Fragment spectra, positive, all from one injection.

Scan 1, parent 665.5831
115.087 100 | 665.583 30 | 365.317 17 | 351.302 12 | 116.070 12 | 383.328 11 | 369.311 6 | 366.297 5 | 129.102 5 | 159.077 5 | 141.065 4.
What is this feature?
C40H77N2O5+; most likely C40H76N2O5 as [M+H]+. No structure assigned. Class: Carboxylic acids and derivatives. Estimated probability 0.95. Retention 13.7 min.
Chance of each structure for C40H76N2O5 [M+H]+: CCCCCCCCC=CCCCCCCCC(=O)OC(CCCCCCCCCCCCCC)CC(=O)NC(CCCN)C(=O)O (in silico) (0.18); CCCCCCCCC=CCCCCCCCC(=O)OC(CCCCCCCC)CCCCCCCC(=O)NC(CCCN)C(=O)O (0.09); other (0.73)
Assigned peaks: 115.087 C5H11N2O+; 116.070 C5H10NO2+; 129.102 C6H13N2O+; 141.065 C6H9N2O2+; 159.077 C6H11N2O3+; 351.302 C21H39N2O2+; 365.317 C22H41N2O2+; 369.311 C21H41N2O3+; 383.328 C22H43N2O3+; 665.583 C40H77N2O5+ (precursor)

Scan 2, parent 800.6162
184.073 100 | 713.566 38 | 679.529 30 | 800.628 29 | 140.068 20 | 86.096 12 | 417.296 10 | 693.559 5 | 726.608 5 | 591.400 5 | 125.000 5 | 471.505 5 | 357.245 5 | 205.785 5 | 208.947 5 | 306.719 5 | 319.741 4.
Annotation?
Formula only (level 4): ion C45H87NO8P+; adduct uncertain. Retention 9.7 min.
Assigned peaks: 86.096 C5H12N+; 125.000 C2H6O4P+; 184.073 C5H15NO4P+; 208.947 C4H2O8P+; 591.400 C31H60O8P+; 679.529 C37H76O8P+; 693.559 C42H78O5P+

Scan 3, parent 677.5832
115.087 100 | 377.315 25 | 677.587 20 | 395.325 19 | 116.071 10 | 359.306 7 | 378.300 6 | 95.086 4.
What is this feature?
C41H77N2O5+; most likely C41H76N2O5 as [M+H]+. No structure assigned. Estimated probability 0.91. Retention 11.1 min.
Chance of each structure for C41H76N2O5 [M+H]+: CCCCCCCCC=CCCCCCCCC(=O)OC(C=CCCCCCCCC)CCCCCCC(=O)NC(CCCN)C(=O)O (0.06); CCCCCCCCC=CCCCCCCCC(=O)OC(CCCCCC=CCCCCCCCC)CC(=O)NC(CCCN)C(=O)O (in silico) (0.05); other (0.89)
Assigned peaks: 95.086 C7H11+; 115.087 C5H11N2O+; 116.071 C5H10NO2+; 359.306 C23H39N2O+; 377.315 C23H41N2O2+; 378.300 C23H40NO3+; 395.325 C23H43N2O3+; 677.587 C41H77N2O5+ (precursor)

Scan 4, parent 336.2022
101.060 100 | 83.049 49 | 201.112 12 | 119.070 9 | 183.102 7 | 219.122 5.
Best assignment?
C15H30NO7+; most likely C15H26O7 as [M+NH4]+. No structure assigned. Estimated probability 0.99. Retention 3.6 min.
Assigned peaks: 83.049 C5H7O+; 101.060 C5H9O2+; 119.070 C5H11O3+; 183.102 C10H15O3+; 201.112 C10H17O4+; 219.122 C10H19O5+

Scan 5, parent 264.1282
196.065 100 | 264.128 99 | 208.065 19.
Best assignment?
C12H18N5S+; most likely C12H17N5S as [M+H]+. No structure assigned. Estimated probability 0.98. Retention 3.1 min.
Chance of each structure for C12H17N5S [M+H]+: CSc1nc(NCC=C(C)C)c2ncn(C)c2n1 (0.50); CSc1nc(NCC=C(C)C)c2c(ncn2C)n1 (0.09); CSc1nc(NCC=C(C)C)c2n[nH]c(C)c2n1 (0.03); other (0.38)
Assigned peaks: 196.065 C7H10N5S+ (loss of C5H8); 208.065 C8H10N5S+ (loss of C4H8); 264.128 C12H18N5S+ (precursor)

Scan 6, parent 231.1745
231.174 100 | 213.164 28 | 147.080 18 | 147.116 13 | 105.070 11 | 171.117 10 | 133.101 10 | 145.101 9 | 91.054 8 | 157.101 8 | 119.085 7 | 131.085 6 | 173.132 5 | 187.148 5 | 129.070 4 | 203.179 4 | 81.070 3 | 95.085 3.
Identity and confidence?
Ion formula C16H23O+; adduct and structure open. Estimated probability 1.00. Retention 4.2 min.
Assigned peaks: 81.070 C6H9+; 91.054 C7H7+; 95.085 C7H11+; 105.070 C8H9+; 119.085 C9H11+; 129.070 C10H9+; 131.085 C10H11+; 133.101 C10H13+ (loss of C6H10O); 145.101 C11H13+ (loss of C5H10O); 147.080 C10H11O+ (loss of C6H12); 147.116 C11H15+ (loss of C5H8O); 157.101 C12H13+ (loss of C4H10O); 171.117 C13H15+ (loss of C3H8O); 173.132 C13H17+ (loss of C3H6O); 187.148 C14H19+ (loss of C2H4O); 203.179 C15H23+ (loss of CO); 213.164 C16H21+ (loss of H2O); 231.174 C16H23O+ (precursor)

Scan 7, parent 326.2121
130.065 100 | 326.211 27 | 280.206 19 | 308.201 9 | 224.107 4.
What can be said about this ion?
C21H28NO2+; most likely C21H27NO2 as [M+H]+. No structure assigned. Estimated probability 0.86. Retention 5.5 min.
Assigned peaks: 130.065 C9H8N+; 224.107 C15H14NO+; 280.206 C20H26N+ (loss of CH2O2); 308.201 C21H26NO+ (loss of H2O); 326.211 C21H28NO2+ (precursor)

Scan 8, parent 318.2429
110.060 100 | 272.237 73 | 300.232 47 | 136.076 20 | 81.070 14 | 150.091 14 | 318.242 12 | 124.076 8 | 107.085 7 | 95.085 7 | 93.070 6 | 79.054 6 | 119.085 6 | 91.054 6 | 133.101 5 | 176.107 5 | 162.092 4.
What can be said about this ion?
C20H32NO2+; most likely C20H31NO2 as [M+H]+. No structure assigned. Estimated probability 0.87. Retention 5.0 min.
Assigned peaks: 79.054 C6H7+; 81.070 C6H9+; 91.054 C7H7+; 93.070 C7H9+; 95.085 C7H11+; 107.085 C8H11+; 110.060 C6H8NO+; 119.085 C9H11+; 124.076 C7H10NO+; 133.101 C10H13+; 136.076 C8H10NO+; 150.091 C9H12NO+; 162.092 C10H12NO+; 176.107 C11H14NO+; 272.237 C19H30N+ (loss of CH2O2); 300.232 C20H30NO+ (loss of H2O); 318.242 C20H32NO2+ (precursor)

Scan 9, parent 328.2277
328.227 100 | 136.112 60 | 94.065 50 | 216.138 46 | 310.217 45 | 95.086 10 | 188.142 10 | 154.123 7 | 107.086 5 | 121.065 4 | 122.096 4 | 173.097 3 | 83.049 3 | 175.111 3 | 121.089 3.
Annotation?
C21H30NO2+; most likely C21H29NO2 as [M+H]+. No structure assigned. Class: Phenol ethers. Estimated probability 0.86. Retention 3.2 min.
Assigned peaks: 83.049 C5H7O+; 94.065 C6H8N+; 95.086 C7H11+; 107.086 C8H11+; 121.065 C8H9O+; 122.096 C8H12N+; 136.112 C9H14N+; 154.123 C9H16NO+; 173.097 C12H13O+; 175.111 C12H15O+; 188.142 C13H18N+; 216.138 C14H18NO+; 310.217 C21H28NO+ (loss of H2O); 328.227 C21H30NO2+ (precursor)

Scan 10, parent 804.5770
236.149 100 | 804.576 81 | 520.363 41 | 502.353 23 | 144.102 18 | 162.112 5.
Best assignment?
Lipid: DGTS 40:10 (C50H77NO7, [M+H]+). Only the total of carbons and double bonds is known. Retention 9.4 min.
Assigned peaks: 144.102 C7H14NO2+; 162.112 C7H16NO3+; 236.149 C10H22NO5+; 502.353 C30H48NO5+; 520.363 C30H50NO6+; 804.576 C50H78NO7+ (precursor)

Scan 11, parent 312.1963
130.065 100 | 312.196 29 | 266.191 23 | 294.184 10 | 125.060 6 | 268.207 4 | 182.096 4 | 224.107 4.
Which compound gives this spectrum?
Ion formula C20H26NO2+; adduct and structure open. Class: Indoles and derivatives. Estimated probability 0.99. Retention 5.3 min.
Assigned peaks: 125.060 C7H9O2+; 130.065 C9H8N+; 182.096 C13H12N+; 224.107 C15H14NO+ (loss of C5H12O); 266.191 C19H24N+ (loss of CH2O2); 268.207 C19H26N+ (loss of CO2); 294.184 C20H24NO+ (loss of H2O); 312.196 C20H26NO2+ (precursor)

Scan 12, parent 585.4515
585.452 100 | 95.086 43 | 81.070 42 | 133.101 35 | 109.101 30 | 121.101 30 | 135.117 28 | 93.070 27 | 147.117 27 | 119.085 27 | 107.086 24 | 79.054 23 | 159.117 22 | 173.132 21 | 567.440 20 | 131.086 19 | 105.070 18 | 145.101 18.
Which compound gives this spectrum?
Ion formula C37H61O5+; adduct and structure open. Estimated probability 0.96. Retention 9.1 min.
Assigned peaks: 79.054 C6H7+; 81.070 C6H9+; 93.070 C7H9+; 95.086 C7H11+; 105.070 C8H9+; 107.086 C8H11+; 109.101 C8H13+; 119.085 C9H11+; 121.101 C9H13+; 131.086 C10H11+; 133.101 C10H13+; 135.117 C10H15+; 145.101 C11H13+; 147.117 C11H15+; 159.117 C12H15+; 173.132 C13H17+; 567.440 C37H59O4+ (loss of H2O); 585.452 C37H61O5+ (precursor)

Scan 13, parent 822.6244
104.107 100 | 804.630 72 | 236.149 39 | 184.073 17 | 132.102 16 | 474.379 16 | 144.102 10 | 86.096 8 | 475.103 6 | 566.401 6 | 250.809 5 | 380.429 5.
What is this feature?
DGTS or DGTA betaine lipid; DGTS 41:8; C51H83NO7; [M+H]+. Retention 8.8 min.
Assigned peaks: 132.102 C6H14NO2+; 144.102 C7H14NO2+; 236.149 C10H22NO5+; 474.379 C26H52NO6+

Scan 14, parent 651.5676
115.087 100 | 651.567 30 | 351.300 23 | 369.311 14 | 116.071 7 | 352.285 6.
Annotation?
C39H75N2O5+; most likely C39H74N2O5 as [M+H]+. No structure assigned. Estimated probability 0.99. Retention 11.0 min.
Chance of each structure for C39H74N2O5 [M+H]+: CCCCCCCCC=CCCCCCCCC(=O)OC(CCCCCCCCCCCCC)CC(=O)NC(CCCN)C(=O)O (in silico) (0.09); CCCCCCCCC=CCCCCCCCC(=O)OC(CCCCCCCC)CCCCCCC(=O)NC(CCCN)C(=O)O (0.07); other (0.84)
Assigned peaks: 115.087 C5H11N2O+; 116.071 C5H10NO2+; 351.300 C21H39N2O2+; 352.285 C21H38NO3+; 369.311 C21H41N2O3+; 651.567 C39H75N2O5+ (precursor)

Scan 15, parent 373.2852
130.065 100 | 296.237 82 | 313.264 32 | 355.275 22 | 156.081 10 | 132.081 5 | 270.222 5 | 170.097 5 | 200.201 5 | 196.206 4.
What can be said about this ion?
C23H37N2O2+; most likely C23H36N2O2 as [M+H]+. No structure assigned. Class: Indoles and derivatives. Estimated probability 0.97. Retention 5.1 min.
Chance of each structure for C23H36N2O2 [M+H]+: CCCCCCCCCCC(O)C(Cc1c[nH]c2ccccc12)NC(C)=O (in silico) (0.20); other (0.80)
Assigned peaks: 130.065 C9H8N+; 132.081 C9H10N+; 156.081 C11H10N+; 170.097 C12H12N+; 196.206 C13H26N+; 200.201 C12H26NO+; 270.222 C19H28N+; 296.237 C21H30N+ (loss of C2H7NO2); 313.264 C21H33N2+ (loss of C2H4O2); 355.275 C23H35N2O+ (loss of H2O)

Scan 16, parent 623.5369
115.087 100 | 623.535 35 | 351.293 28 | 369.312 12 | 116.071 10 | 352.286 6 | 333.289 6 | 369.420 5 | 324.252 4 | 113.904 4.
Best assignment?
C37H71N2O5+; most likely C37H70N2O5 as [M+H]+. No structure assigned. Estimated probability 0.95. Retention 9.5 min.
Chance of each structure for C37H70N2O5 [M+H]+: CCCCCCC=CCCCCCCCC(=O)OC(CCCCCCCC)CCCCCCC(=O)NC(CCCN)C(=O)O (0.30); CCCCCCC=CCCCCCCCC(=O)OC(CCCCCCC)CCCCCCCC(=O)NC(CCCN)C(=O)O (in silico) (0.06); CCCCCCC=CCCCCCCCC(=O)OC(CCCCCCCCCCCCC)CC(=O)NC(CCCN)C(=O)O (in silico) (0.05); other (0.59)
Assigned peaks: 115.087 C5H11N2O+; 116.071 C5H10NO2+; 324.252 C19H34NO3+; 333.289 C21H37N2O+; 352.286 C21H38NO3+; 369.312 C21H41N2O3+; 369.420 C24H53N2+; 623.535 C37H71N2O5+ (precursor)

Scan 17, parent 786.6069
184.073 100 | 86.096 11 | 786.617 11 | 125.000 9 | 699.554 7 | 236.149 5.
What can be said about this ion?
Ion formula C44H85NO8P+; adduct and structure open. Class: Glycerophospholipids. Estimated probability 1.00. Retention 8.8 min.
Assigned peaks: 86.096 C5H12N+; 125.000 C2H6O4P+; 184.073 C5H15NO4P+; 236.149 C10H22NO5+

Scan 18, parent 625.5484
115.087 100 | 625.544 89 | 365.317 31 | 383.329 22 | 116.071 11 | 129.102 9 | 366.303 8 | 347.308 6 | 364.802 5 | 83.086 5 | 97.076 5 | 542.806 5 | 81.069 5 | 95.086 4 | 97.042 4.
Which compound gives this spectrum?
Level 3: C37H72N2O5 | [M+H]+ | NAOrn with 2 chains, 32:0 in total or isomer. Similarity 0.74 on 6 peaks. Retention 10.4 min.
Assigned peaks: 115.087 C5H11N2O+; 116.071 C5H10NO2+; 365.317 C22H41N2O2+; 383.329 C22H43N2O3+; 625.544 C37H73N2O5+ (precursor)

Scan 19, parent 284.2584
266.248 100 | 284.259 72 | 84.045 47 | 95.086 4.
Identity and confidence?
C17H34NO2+; most likely C17H33NO2 as [M+H]+. No structure assigned. Estimated probability 0.91. Retention 5.2 min.
Assigned peaks: 84.045 C4H6NO+; 95.086 C7H11+; 266.248 C17H32NO+ (loss of H2O); 284.259 C17H34NO2+ (precursor)

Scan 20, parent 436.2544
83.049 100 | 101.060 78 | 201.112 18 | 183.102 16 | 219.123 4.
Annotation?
C20H38NO9+; most likely C20H34O9 as [M+NH4]+. No structure assigned. Estimated probability 0.99. Retention 4.1 min.
Assigned peaks: 83.049 C5H7O+; 101.060 C5H9O2+; 183.102 C10H15O3+; 201.112 C10H17O4+; 219.123 C10H19O5+

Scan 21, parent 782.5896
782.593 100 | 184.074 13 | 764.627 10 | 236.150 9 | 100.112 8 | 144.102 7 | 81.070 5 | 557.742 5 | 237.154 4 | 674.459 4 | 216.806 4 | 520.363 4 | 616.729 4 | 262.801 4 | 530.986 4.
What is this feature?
DGTS or DGTA betaine lipid; DGTS 38:7; C48H79NO7; [M+H]+. Retention 10.1 min.
Assigned peaks: 81.070 C6H9+; 100.112 C6H14N+; 144.102 C7H14NO2+; 236.150 C10H22NO5+; 520.363 C30H50NO6+; 782.593 C48H80NO7+ (precursor)

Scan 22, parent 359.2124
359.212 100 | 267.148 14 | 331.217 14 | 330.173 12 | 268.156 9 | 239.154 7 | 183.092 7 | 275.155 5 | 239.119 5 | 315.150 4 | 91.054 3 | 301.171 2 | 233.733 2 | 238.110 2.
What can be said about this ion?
C24H27N2O+; most likely C24H26N2O as [M+H]+. No structure assigned. Estimated probability 0.91. Retention 6.1 min.
Assigned peaks: 91.054 C7H7+; 183.092 C12H11N2+; 238.110 C15H14N2O+•; 239.119 C15H15N2O+; 239.154 C16H19N2+; 267.148 C17H19N2O+ (loss of C7H8); 268.156 C17H20N2O+•; 275.155 C19H19N2+ (loss of C5H8O); 301.171 C21H21N2+ (loss of C3H6O); 315.150 C21H19N2O+ (loss of C3H8); 330.173 C22H22N2O+•; 331.217 C23H27N2+ (loss of CO); 359.212 C24H27N2O+ (precursor)

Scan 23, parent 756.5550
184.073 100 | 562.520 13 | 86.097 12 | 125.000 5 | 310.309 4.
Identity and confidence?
[M+H]+ of PC 34:3, C42H78NO8P (rule-based lipid annotation). Retention 9.1 min.
Assigned peaks: 86.097 C5H12N+; 125.000 C2H6O4P+; 184.073 C5H15NO4P+; 310.309 C20H40NO+; 562.520 C36H68NO3+

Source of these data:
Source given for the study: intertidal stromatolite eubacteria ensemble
Instrument: Q Exactive
Preparation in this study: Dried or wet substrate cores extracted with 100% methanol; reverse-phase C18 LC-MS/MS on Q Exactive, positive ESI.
Core depth: middle
Method: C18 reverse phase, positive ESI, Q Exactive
Setting: Lower of pool
Time: day 1
Extract: methanol (100%)
Material: stromatolite substrate core
Dataset: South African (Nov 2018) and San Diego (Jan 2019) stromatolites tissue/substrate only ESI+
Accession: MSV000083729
